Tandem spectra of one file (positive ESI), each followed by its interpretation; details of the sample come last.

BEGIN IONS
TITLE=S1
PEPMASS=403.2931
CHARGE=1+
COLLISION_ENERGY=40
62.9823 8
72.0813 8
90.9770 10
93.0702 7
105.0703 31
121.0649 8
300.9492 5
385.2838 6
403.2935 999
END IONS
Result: C22H40N2NaO3+; most likely C22H40N2O3 as [M+Na]+. No structure assigned. Estimated probability 0.90. RT = 397 s.
Peak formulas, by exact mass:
72.0813: C4H10N+
93.0702: C7H9+
105.0703: C8H9+
121.0649: C8H9O+
385.2838: C22H38N2NaO2+ (H2O lost)
403.2935: C22H40N2NaO3+ (precursor)
Possible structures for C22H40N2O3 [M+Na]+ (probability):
COCCNC(=O)CCC12CCC(C)(O)CC1C(C)(C)CC2NC1CCC1, p=0.07
CC12CCC(O)CC1CCC1C2CCC2(C)C(CNOCCN)CCC12O, p=0.06
other, p=0.87

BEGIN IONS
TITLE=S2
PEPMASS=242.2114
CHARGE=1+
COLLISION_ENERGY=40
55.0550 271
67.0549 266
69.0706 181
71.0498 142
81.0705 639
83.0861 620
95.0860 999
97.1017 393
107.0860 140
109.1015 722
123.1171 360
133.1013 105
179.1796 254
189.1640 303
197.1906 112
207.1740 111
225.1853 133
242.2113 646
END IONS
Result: The ion is C14H28NO2+. Estimated probability 0.99. RT = 388 s.
Peak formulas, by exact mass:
55.0550: C4H7+
67.0549: C5H7+
69.0706: C5H9+
71.0498: C4H7O+
81.0705: C6H9+
83.0861: C6H11+
95.0860: C7H11+
97.1017: C7H13+
107.0860: C8H11+
109.1015: C8H13+
123.1171: C9H15+
133.1013: C10H13+
179.1796: C13H23+ (CH5NO2 lost)
189.1640: C14H21+ (2 H2O + NH3 lost)
197.1906: C13H25O+ (CH3NO lost)
207.1740: C14H23O+ (H2O + NH3 lost)
225.1853: C14H25O2+ (NH3 lost)
242.2113: C14H28NO2+ (precursor)

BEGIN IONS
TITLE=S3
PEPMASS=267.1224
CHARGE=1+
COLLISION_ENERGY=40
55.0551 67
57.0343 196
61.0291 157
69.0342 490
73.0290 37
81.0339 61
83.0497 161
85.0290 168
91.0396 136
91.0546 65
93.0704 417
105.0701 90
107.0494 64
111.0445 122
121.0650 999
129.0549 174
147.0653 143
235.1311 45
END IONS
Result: The ion is C14H19O5+. Estimated probability 1.00. RT = 382 s.
Peak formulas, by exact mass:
55.0551: C4H7+
57.0343: C3H5O+
61.0291: C2H5O2+
69.0342: C4H5O+
81.0339: C5H5O+
83.0497: C5H7O+
85.0290: C4H5O2+
91.0396: C3H7O3+
91.0546: C7H7+
93.0704: C7H9+
105.0701: C8H9+
107.0494: C7H7O+
111.0445: C6H7O2+
121.0650: C8H9O+
129.0549: C6H9O3+
147.0653: C6H11O4+
Possible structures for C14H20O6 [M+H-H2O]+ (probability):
Cc1ccc(C2OC(CO)C(O)C(C(O)CO)O2)cc1, p=0.06
Cc1ccc(C2OCC(O)C(C(O)C(O)CO)O2)cc1, p=0.06
other, p=0.88

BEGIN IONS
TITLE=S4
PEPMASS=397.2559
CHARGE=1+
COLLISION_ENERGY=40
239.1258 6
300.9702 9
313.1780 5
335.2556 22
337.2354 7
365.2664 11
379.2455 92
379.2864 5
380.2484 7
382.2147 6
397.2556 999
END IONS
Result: C20H38NaO6+; most likely C20H38O6 as [M+Na]+. No structure assigned. Estimated probability 0.98. RT = 391 s.
Peak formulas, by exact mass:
239.1258: C11H20NaO4+
335.2556: C19H36NaO3+ (CH2O3 lost)
337.2354: C18H34NaO4+ (C2H4O2 lost)
379.2455: C20H36NaO5+ (H2O lost)
397.2556: C20H38NaO6+ (precursor)

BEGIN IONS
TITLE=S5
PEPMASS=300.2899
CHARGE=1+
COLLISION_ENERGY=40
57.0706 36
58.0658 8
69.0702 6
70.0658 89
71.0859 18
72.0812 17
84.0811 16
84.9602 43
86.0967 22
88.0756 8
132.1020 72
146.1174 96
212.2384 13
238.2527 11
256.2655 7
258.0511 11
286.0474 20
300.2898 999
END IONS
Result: The ion is C18H38NO2+. Possibly formed in the source. Estimated probability 0.96. RT = 398 s.
Peak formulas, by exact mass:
57.0706: C4H9+
58.0658: C3H8N+
69.0702: C5H9+
70.0658: C4H8N+
71.0859: C5H11+
72.0812: C4H10N+
84.0811: C5H10N+
86.0967: C5H12N+
88.0756: C4H10NO+
132.1020: C6H14NO2+
146.1174: C7H16NO2+
212.2384: C14H30N+ (C4H8O2 lost)
238.2527: C16H32N+ (C2H6O2 lost)
300.2898: C18H38NO2+ (precursor)

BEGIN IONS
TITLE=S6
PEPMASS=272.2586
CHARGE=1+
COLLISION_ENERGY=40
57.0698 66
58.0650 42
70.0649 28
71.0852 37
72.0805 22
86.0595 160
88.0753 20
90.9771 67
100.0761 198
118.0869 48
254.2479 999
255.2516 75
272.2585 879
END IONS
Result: C16H34NO2+; most likely C16H33NO2 as [M+H]+. No structure assigned. Estimated probability 0.79. RT = 400 s.
Peak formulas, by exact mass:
57.0698: C4H9+
58.0650: C3H8N+
86.0595: C4H8NO+
100.0761: C5H10NO+
118.0869: C5H12NO2+
254.2479: C16H32NO+ (H2O lost)
272.2585: C16H34NO2+ (precursor)
Possible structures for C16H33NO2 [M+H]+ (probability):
CCCCCCCCCCCCN1CCOC(O)C1 (in silico), p=0.11
other, p=0.89

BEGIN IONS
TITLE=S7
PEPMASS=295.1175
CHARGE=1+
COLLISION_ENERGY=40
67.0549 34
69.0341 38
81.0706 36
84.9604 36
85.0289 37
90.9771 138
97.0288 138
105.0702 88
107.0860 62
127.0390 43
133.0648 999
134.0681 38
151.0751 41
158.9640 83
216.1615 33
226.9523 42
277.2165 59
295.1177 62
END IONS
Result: The ion is C15H19O6+. Estimated probability 1.00. RT = 406 s.
Peak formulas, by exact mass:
97.0288: C5H5O2+
105.0702: C8H9+
107.0860: C8H11+
127.0390: C6H7O3+
133.0648: C9H9O+
151.0751: C9H11O2+
295.1177: C15H19O6+ (precursor)

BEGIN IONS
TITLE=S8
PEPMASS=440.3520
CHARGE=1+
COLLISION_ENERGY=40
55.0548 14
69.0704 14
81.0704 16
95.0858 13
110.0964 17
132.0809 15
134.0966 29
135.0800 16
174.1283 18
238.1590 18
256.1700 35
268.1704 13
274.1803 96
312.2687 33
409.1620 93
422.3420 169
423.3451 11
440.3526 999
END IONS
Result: The ion is C29H46NO2+. Another ion of the same compound would help confirm this. Estimated probability 0.97. RT = 389 s.
Peak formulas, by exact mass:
55.0548: C4H7+
69.0704: C5H9+
81.0704: C6H9+
95.0858: C7H11+
110.0964: C7H12N+
132.0809: C9H10N+
134.0966: C9H12N+
135.0800: C9H11O+
174.1283: C12H16N+
238.1590: C17H20N+
256.1700: C17H22NO+
268.1704: C18H22NO+
274.1803: C17H24NO2+
312.2687: C22H34N+
422.3420: C29H44NO+ (H2O lost)
440.3526: C29H46NO2+ (precursor)

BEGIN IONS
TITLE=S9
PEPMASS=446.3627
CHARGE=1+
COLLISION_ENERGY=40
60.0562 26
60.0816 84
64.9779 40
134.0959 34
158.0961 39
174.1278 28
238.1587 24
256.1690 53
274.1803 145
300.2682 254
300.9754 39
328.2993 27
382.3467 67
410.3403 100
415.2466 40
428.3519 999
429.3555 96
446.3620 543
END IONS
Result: The ion is C28H48NO3+. Estimated probability 1.00. RT = 390 s.
Peak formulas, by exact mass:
60.0816: C3H10N+
274.1803: C17H24NO2+
300.2682: C21H34N+
382.3467: C27H44N+ (CH2O2 + H2O lost)
428.3519: C28H46NO2+ (H2O lost)
446.3620: C28H48NO3+ (precursor)

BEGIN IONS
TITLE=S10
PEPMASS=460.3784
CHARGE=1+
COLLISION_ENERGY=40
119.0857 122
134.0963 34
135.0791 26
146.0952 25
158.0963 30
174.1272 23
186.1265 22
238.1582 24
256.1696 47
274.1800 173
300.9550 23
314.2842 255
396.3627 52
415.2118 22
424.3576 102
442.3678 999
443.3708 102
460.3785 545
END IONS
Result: C29H50NO3+; most likely C29H49NO3 as [M+H]+. No structure assigned. Estimated probability 0.75. RT = 401 s.
Peak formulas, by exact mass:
119.0857: C9H11+
274.1800: C17H24NO2+
314.2842: C22H36N+
396.3627: C28H46N+ (CH2O2 + H2O lost)
424.3576: C29H46NO+ (2 H2O lost)
442.3678: C29H48NO2+ (H2O lost)
460.3785: C29H50NO3+ (precursor)

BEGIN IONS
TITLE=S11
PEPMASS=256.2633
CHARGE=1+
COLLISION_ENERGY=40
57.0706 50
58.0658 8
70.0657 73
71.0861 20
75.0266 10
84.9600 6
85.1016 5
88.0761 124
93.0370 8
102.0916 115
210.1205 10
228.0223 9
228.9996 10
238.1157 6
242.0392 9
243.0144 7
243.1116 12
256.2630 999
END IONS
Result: The ion is C16H34NO+. Likely class: Organonitrogen compounds. Estimated probability 1.00. RT = 396 s.
Peak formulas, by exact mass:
57.0706: C4H9+
58.0658: C3H8N+
70.0657: C4H8N+
71.0861: C5H11+
85.1016: C6H13+
88.0761: C4H10NO+
102.0916: C5H12NO+
256.2630: C16H34NO+ (precursor)

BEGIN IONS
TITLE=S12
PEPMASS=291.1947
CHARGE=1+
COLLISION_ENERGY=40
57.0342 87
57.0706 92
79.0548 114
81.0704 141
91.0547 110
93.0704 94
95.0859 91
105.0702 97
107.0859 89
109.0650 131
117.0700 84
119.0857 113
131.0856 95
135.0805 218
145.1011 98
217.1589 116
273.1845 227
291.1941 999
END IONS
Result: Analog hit: FA 18:2;O3 | [M+H-2H2O]+ | delta -2.0157 | -H2. That gives C18H27O3+. The link is tentative. RT = 382 s.
Peak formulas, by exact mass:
79.0548: C6H7+
81.0704: C6H9+
91.0547: C7H7+
93.0704: C7H9+
95.0859: C7H11+
105.0702: C8H9+
107.0859: C8H11+
109.0650: C7H9O+
117.0700: C9H9+
119.0857: C9H11+
131.0856: C10H11+
135.0805: C9H11O+
145.1011: C11H13+
273.1845: C18H25O2+ (H2O lost)
291.1941: C18H27O3+ (precursor)

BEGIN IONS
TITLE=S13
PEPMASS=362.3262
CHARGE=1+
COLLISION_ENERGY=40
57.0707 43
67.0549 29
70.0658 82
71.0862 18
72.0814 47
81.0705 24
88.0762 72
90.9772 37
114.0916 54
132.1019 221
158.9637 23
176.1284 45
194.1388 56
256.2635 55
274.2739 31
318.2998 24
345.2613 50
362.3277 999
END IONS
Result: C20H44NO4+; most likely C20H44NO4 as [M]+. No structure assigned. Likely class: Organooxygen compounds. Estimated probability 0.92. RT = 392 s.
Peak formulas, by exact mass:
57.0707: C4H9+
67.0549: C5H7+
70.0658: C4H8N+
71.0862: C5H11+
72.0814: C4H10N+
81.0705: C6H9+
88.0762: C4H10NO+
114.0916: C6H12NO+
132.1019: C6H14NO2+
176.1284: C8H18NO3+
194.1388: C8H20NO4+
256.2635: C16H34NO+
274.2739: C16H36NO2+ (C4H8O2 lost)
318.2998: C18H40NO3+ (C2H4O lost)
362.3277: C20H44NO4+ (precursor)
Possible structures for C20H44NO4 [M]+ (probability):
CCCCCCCCCCCC[N+](CCO)(CCO)CCOCCO (in silico), p=0.19
other, p=0.81

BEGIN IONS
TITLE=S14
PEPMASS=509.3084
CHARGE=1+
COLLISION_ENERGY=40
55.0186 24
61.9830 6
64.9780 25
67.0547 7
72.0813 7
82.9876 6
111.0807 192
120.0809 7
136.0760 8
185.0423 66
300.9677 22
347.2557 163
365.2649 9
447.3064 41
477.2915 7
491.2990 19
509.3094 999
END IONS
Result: C26H46NaO8+; most likely C26H46O8 as [M+Na]+. No structure assigned. Estimated probability 0.95. RT = 395 s.
Peak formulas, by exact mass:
55.0186: C3H3O+
111.0807: C7H11O+
185.0423: C6H10NaO5+
347.2557: C20H36NaO3+
491.2990: C26H44NaO7+ (H2O lost)
509.3094: C26H46NaO8+ (precursor)

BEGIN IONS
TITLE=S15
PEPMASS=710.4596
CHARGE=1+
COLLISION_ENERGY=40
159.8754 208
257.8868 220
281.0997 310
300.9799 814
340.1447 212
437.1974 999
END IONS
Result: No confident match or formula. RT = 401 s

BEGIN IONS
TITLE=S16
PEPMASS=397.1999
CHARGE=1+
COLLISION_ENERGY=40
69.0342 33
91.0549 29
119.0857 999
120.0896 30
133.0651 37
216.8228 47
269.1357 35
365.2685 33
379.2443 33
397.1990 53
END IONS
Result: The ion is C24H29O5+. Estimated probability 0.96. RT = 404 s.
Peak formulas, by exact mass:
119.0857: C9H11+
397.1990: C24H29O5+ (precursor)
Possible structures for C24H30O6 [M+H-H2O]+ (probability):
Dimethyldibenzylidene sorbitol, Cc1ccc(C2OC3COC(c4ccc(C)c(C)c4)OC3C(C(O)CO)O2)cc1C, p=0.21
Cc1ccc(C)c(C2OC3COC(c4cc(C)ccc4C)OC3C(C(O)CO)O2)c1, p=0.07
other, p=0.72

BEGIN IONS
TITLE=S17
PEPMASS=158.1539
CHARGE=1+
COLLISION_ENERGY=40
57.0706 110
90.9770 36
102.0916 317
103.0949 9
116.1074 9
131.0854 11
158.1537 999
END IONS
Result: C9H20NO+; most likely C9H19NO as [M+H]+. No structure assigned. Estimated probability 0.98. RT = 388 s.
Peak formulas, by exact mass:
57.0706: C4H9+
102.0916: C5H12NO+ (C4H8 lost)
158.1537: C9H20NO+ (precursor)

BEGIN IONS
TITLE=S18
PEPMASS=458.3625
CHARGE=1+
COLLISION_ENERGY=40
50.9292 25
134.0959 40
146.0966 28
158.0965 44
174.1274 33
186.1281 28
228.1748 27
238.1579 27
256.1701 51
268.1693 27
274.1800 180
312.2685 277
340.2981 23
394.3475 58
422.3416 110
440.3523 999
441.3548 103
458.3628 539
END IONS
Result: The ion is C29H48NO3+. Likely class: Fatty Acyls. Estimated probability 0.99. RT = 388 s.
Peak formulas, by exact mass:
158.0965: C11H12N+
256.1701: C17H22NO+
274.1800: C17H24NO2+
312.2685: C22H34N+
394.3475: C28H44N+ (CH2O2 + H2O lost)
422.3416: C29H44NO+ (2 H2O lost)
440.3523: C29H46NO2+ (H2O lost)
458.3628: C29H48NO3+ (precursor)

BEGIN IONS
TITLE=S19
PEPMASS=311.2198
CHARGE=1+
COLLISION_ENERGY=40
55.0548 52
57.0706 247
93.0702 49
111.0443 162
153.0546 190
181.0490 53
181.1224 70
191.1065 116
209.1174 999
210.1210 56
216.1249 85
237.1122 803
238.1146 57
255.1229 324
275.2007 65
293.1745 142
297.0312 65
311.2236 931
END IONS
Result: The ion is C18H31O4+. Estimated probability 0.99. RT = 398 s.
Peak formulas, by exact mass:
55.0548: C4H7+
57.0706: C4H9+
93.0702: C7H9+
111.0443: C6H7O2+
153.0546: C8H9O3+
181.1224: C11H17O2+
209.1174: C12H17O3+
275.2007: C18H27O2+ (2 H2O lost)
311.2236: C18H31O4+ (precursor)

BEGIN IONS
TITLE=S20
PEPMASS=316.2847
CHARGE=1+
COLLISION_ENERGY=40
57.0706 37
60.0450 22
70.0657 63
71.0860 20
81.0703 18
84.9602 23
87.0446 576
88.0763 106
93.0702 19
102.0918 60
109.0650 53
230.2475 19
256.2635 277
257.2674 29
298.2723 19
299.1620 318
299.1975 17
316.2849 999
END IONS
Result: The ion is C18H38NO3+. Estimated probability 0.99. RT = 401 s.
Peak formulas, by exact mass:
57.0706: C4H9+
70.0657: C4H8N+
87.0446: C4H7O2+
88.0763: C4H10NO+
102.0918: C5H12NO+
109.0650: C7H9O+
256.2635: C16H34NO+ (C2H4O2 lost)
316.2849: C18H38NO3+ (precursor)
Possible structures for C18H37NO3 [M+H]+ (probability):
2-[dodecyl(2-hydroxyethyl)amino]ethyl acetate, CCCCCCCCCCCCN(CCO)CCOC(C)=O, p=0.28
other, p=0.72

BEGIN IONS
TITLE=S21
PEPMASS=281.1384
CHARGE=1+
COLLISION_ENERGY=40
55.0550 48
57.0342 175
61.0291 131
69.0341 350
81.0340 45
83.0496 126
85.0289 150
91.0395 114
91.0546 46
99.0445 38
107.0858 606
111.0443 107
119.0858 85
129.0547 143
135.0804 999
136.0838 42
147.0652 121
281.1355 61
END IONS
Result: The ion is C15H21O5+. Estimated probability 1.00. RT = 402 s.
Peak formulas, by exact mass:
55.0550: C4H7+
57.0342: C3H5O+
61.0291: C2H5O2+
69.0341: C4H5O+
81.0340: C5H5O+
83.0496: C5H7O+
85.0289: C4H5O2+
91.0395: C3H7O3+
91.0546: C7H7+
107.0858: C8H11+
111.0443: C6H7O2+
119.0858: C9H11+
129.0547: C6H9O3+
135.0804: C9H11O+
147.0652: C6H11O4+
Possible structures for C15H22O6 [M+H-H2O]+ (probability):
Cc1ccc(C2OC(CO)C(O)C(C(O)CO)O2)cc1C, p=0.27
Cc1ccc(C2OCC(O)C(C(O)C(O)CO)O2)cc1C, p=0.09
Cc1ccc(C2OCC(O)C(C(O)C(O)CO)O2)c(C)c1, p=0.07
other, p=0.57

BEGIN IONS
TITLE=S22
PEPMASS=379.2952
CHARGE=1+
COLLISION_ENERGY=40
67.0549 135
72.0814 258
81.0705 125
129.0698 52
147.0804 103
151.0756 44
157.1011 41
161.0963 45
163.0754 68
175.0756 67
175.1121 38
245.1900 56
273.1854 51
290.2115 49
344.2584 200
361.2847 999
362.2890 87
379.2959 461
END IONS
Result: C22H39N2O3+; most likely C22H38N2O3 as [M+H]+. No structure assigned. Estimated probability 0.73. RT = 393 s.
Peak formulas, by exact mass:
67.0549: C5H7+
72.0814: C4H10N+
81.0705: C6H9+
129.0698: C10H9+
147.0804: C10H11O+
151.0756: C9H11O2+
157.1011: C12H13+
161.0963: C11H13O+
163.0754: C10H11O2+
175.0756: C11H11O2+
245.1900: C17H25O+
290.2115: C18H28NO2+ (C4H11NO lost)
344.2584: C22H34NO2+ (H2O + NH3 lost)
361.2847: C22H37N2O2+ (H2O lost)
379.2959: C22H39N2O3+ (precursor)

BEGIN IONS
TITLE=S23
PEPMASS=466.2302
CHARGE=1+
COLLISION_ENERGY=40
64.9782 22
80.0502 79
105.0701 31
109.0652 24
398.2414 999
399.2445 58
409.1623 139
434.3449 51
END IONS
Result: No annotation. RT = 385 s

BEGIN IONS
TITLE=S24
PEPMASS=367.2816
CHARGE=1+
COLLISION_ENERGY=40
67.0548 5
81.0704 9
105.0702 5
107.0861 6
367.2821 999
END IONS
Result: The ion is C20H40NaO4+. Another ion of the same compound would help confirm this. Estimated probability 0.98. RT = 391 s.
Peak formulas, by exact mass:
67.0548: C5H7+
81.0704: C6H9+
105.0702: C8H9+
107.0861: C8H11+
367.2821: C20H40NaO4+ (precursor)

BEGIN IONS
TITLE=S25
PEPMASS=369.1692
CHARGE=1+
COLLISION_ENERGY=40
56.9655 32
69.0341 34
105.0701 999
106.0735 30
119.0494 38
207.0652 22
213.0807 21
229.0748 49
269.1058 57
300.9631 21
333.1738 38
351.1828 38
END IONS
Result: The ion is C22H25O5+. Estimated probability 0.94. RT = 383 s.
Peak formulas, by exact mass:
105.0701: C8H9+
Possible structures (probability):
Cc1ccc(C2OC3COC(c4ccc(C)cc4)OC3C(C(O)CO)O2)cc1 as [M+H-H2O]+, p=0.30
Cc1ccc(C2OCC3OC4COC(c5ccc(C)cc5)OC4C3O2)cc1 as [M+H]+ (in silico), p=0.04
Cc1ccc(C2OCC3OCC4OC(c5ccc(C)cc5)OC4C3O2)cc1 as [M+H]+ (in silico), p=0.04
other, p=0.62

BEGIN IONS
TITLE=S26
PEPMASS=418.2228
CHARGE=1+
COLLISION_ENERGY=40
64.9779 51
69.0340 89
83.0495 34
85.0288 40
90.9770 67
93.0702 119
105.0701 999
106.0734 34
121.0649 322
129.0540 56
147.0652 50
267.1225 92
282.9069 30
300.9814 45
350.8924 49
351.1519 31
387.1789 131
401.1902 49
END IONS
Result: C22H29N5NaO2+ fits the precursor and fragments; [M+Na]+ of C22H29N5O2. Structure not assigned. RT = 386 s.
Peak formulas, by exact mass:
69.0340: C4H5O+
85.0288: C4H5O2+
93.0702: C7H9+
105.0701: C8H9+
121.0649: C8H9O+
147.0652: C5H8N4Na+
267.1225: C13H16N4NaO+
387.1789: C21H24N4NaO2+ (CH5N lost)

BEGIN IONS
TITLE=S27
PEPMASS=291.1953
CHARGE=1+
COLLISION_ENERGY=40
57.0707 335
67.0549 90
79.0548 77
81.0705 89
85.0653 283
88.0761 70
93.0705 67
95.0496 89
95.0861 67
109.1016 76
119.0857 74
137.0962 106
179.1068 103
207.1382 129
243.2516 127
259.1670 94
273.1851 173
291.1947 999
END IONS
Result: The ion is C18H27O3+. Estimated probability 0.99. RT = 403 s.
Peak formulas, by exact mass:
57.0707: C4H9+
67.0549: C5H7+
79.0548: C6H7+
81.0705: C6H9+
85.0653: C5H9O+
93.0705: C7H9+
95.0496: C6H7O+
95.0861: C7H11+
109.1016: C8H13+
119.0857: C9H11+
137.0962: C9H13O+
179.1068: C11H15O2+
207.1382: C13H19O2+ (C5H8O lost)
273.1851: C18H25O2+ (H2O lost)
291.1947: C18H27O3+ (precursor)

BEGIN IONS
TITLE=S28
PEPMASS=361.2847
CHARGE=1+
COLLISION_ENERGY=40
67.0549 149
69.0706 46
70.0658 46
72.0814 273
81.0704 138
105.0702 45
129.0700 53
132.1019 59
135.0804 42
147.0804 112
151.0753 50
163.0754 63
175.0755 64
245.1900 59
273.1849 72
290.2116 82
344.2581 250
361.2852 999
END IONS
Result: The ion is C22H37N2O2+. Estimated probability 0.99. RT = 392 s.
Peak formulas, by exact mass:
67.0549: C5H7+
69.0706: C5H9+
70.0658: C4H8N+
72.0814: C4H10N+
81.0704: C6H9+
105.0702: C8H9+
129.0700: C10H9+
132.1019: C6H14NO2+
135.0804: C9H11O+
147.0804: C10H11O+
151.0753: C9H11O2+
163.0754: C10H11O2+
175.0755: C11H11O2+
245.1900: C17H25O+
273.1849: C18H25O2+ (C4H12N2 lost)
290.2116: C18H28NO2+ (C4H9N lost)
344.2581: C22H34NO2+ (NH3 lost)
361.2852: C22H37N2O2+ (precursor)

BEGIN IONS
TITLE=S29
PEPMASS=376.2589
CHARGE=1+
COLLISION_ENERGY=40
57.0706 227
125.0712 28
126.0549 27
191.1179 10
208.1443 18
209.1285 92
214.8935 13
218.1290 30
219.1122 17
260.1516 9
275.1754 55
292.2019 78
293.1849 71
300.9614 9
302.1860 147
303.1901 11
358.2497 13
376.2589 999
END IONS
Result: The ion is C21H34N3O3+. Likely class: Benzene and substituted derivatives. Estimated probability 0.97. RT = 383 s.
Peak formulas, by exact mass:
57.0706: C4H9+
125.0712: C6H9N2O+
126.0549: C6H8NO2+
191.1179: C11H15N2O+
208.1443: C11H18N3O+
209.1285: C11H17N2O2+
218.1290: C12H16N3O+
275.1754: C16H23N2O2+
292.2019: C16H26N3O2+ (C5H8O lost)
302.1860: C17H24N3O2+ (C4H10O lost)
358.2497: C21H32N3O2+ (H2O lost)
376.2589: C21H34N3O3+ (precursor)

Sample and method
Organism or sample type: Triticum aestivum
Acquired on: Thermo Q Exactive HF-X Orbitrap
Sample metadata: material: grain; extract: 80% methanol; strain: Zhengmai 7698; method: positive polarity, C18; cultivar: ZM7698; sample source: wheat grains
Dataset: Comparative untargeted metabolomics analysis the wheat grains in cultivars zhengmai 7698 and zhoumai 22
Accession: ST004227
